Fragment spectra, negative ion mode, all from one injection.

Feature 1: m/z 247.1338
strong (>30%): 247.1338 [C15H19O3- (precursor)] 71.0138 [C3H3O2-]
medium (5-30%): 103.0401 [C4H7O3-] 229.1229 [C15H17O2-] 186.9567 134.0374 [C8H6O2-•] 137.0246 [C7H5O3-] 217.1230 [C14H17O2-] 178.0269 69.0346 [C4H5O-]
Interpretation: The ion is C15H19O3-. CE 27.5.

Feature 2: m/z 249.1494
strong (>30%): 249.1493 [C15H21O3- (precursor)]
medium (5-30%): 97.0293 [C5H5O2-] 204.0426 231.1388 [C15H19O2-]
weak (<5%): 85.0294 [C4H5O2-] 115.0400 [C5H7O3-] 61.9883 59.0137 [C2H3O2-] 187.1488 [C14H19-] 219.0659
Interpretation: The ion is C15H21O3-. Class: Prenol lipids. CE 27.5.

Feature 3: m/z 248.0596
strong (>30%): 118.0332 [C4H8NOS-] 58.0297 [C2H4NO-]
medium (5-30%): 206.0491 [C7H12NO4S-] 132.0302 [C4H6NO4-] 59.0137 [C2H3O2-] 128.0353 [C5H6NO3-] 88.0403 [C3H6NO2-] 58.9960 [C2H3S-]
weak (<5%): 188.0388 [C7H10NO3S-] 248.0591 [C9H14NO5S- (precursor)]
Interpretation: Tentative composition C9H14NO5S-. CE 27.5.

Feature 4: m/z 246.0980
strong (>30%): 146.0822 [C6H12NO3-] 100.0404 [C4H6NO2-] 228.0875 [C10H14NO5-] 82.0298 [C4H4NO-]
medium (5-30%): 98.0247 [C4H4NO2-] 72.0454 [C3H6NO-] 184.0978 [C9H14NO3-] 126.0560 [C6H8NO2-] 183.0298 [C8H7O5-] 71.0139 [C3H3O2-]
Interpretation: Ion C10H16NO6-, likely [M-H]- of C10H17NO6; structure open. Class: Carboxylic acids and derivatives. CE 27.5.

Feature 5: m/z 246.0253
strong (>30%): 183.0296 61.9883
medium (5-30%): 165.0194 137.0243 [C7H5O3-]
weak (<5%): 141.0195 [C6H5O4-] 69.9451
Interpretation: The ion is best explained as C8H8NO8-. CE 27.5.

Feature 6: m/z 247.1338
strong (>30%): 247.1339 [C15H19O3- (precursor)] 71.0138 [C3H3O2-] 85.0295 [C4H5O2-]
medium (5-30%): 103.0400 [C4H7O3-] 186.9560 161.0973 [C11H13O-] 229.1234 [C15H17O2-] 59.0138 [C2H3O2-] 69.0345 [C4H5O-] 157.0505
Interpretation: The ion is C15H19O3-. CE 27.5.

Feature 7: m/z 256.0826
strong (>30%): 256.0826 [C11H14NO6- (precursor)] 126.0925 [C7H12NO-] 212.0928 [C10H14NO4-] 72.0454 [C3H6NO-] 213.1244
medium (5-30%): 128.0355 [C5H6NO3-] 210.0769 [C10H12NO4-] 168.1030 [C9H14NO2-] 82.0297 [C4H4NO-] 154.0871 [C8H12NO2-]
Interpretation: The ion is C11H14NO6-. Class: Carboxylic acids and derivatives. CE 27.5.

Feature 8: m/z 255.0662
strong (>30%): 255.0661 [C15H11O4- (precursor)]
medium (5-30%): 213.0555 [C13H9O3-] 211.0763 [C14H11O2-]
weak (<5%): 187.0765 183.0813 [C13H11O-] 185.0606 [C12H9O2-] 210.0681 [C14H10O2-•] 227.0710 [C14H11O3-] 199.0763 [C13H11O2-] 209.0611 [C14H9O2-]
Interpretation: The ion is C15H11O4-. CE 27.5.

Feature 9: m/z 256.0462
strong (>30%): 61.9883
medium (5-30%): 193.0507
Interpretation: The ion is C10H10NO7-. CE 27.5.

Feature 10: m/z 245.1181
strong (>30%): 119.0502 [C8H7O-] 245.1178 [C15H17O3- (precursor)] 145.0295 [C9H5O2-] 163.0400 [C9H7O3-]
medium (5-30%): 230.0582 117.0345 [C8H5O-] 215.0347 99.9258
weak (<5%): 100.9258 121.0292 [C7H5O2-]
Interpretation: Ion C15H17O3-, likely [M-H]- of C15H18O3; structure open. Class: Cinnamic acids and derivatives. CE 27.5.
Ranked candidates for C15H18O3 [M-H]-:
  CCC=CCCOC(=O)C=Cc1ccc(O)cc1 (in silico), p=0.10
  other, p=0.90

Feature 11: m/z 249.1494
strong (>30%): 249.1495 [C15H21O3- (precursor)]
medium (5-30%): 231.1387 [C15H19O2-] 219.1390 [C14H19O2-]
weak (<5%): 204.0425 61.9883 203.1436 [C14H19O-] 219.0656 59.0137 [C2H3O2-] 161.0243 117.0345 [C8H5O-]
Interpretation: The ion is C15H21O3-. CE 27.5.

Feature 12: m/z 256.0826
strong (>30%): 256.0826 [C11H14NO6- (precursor)] 126.0925 [C7H12NO-] 212.0928 [C10H14NO4-]
medium (5-30%): 210.0771 [C10H12NO4-] 121.0659 [C8H9O-] 154.0874 [C8H12NO2-] 150.0925 [C9H12NO-] 82.0299 [C4H4NO-] 184.0976 [C9H14NO3-] 126.0564 [C6H8NO2-]
Interpretation: The ion is C11H14NO6-. Class: Carboxylic acids and derivatives. CE 27.5.

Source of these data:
Organism listed for the study: Pleuropterus multiflorus
Acquired on: Q Exactive
Study: Reference metabolome of Pleuropterus multiflorus, several tissues, redundant spectra removed
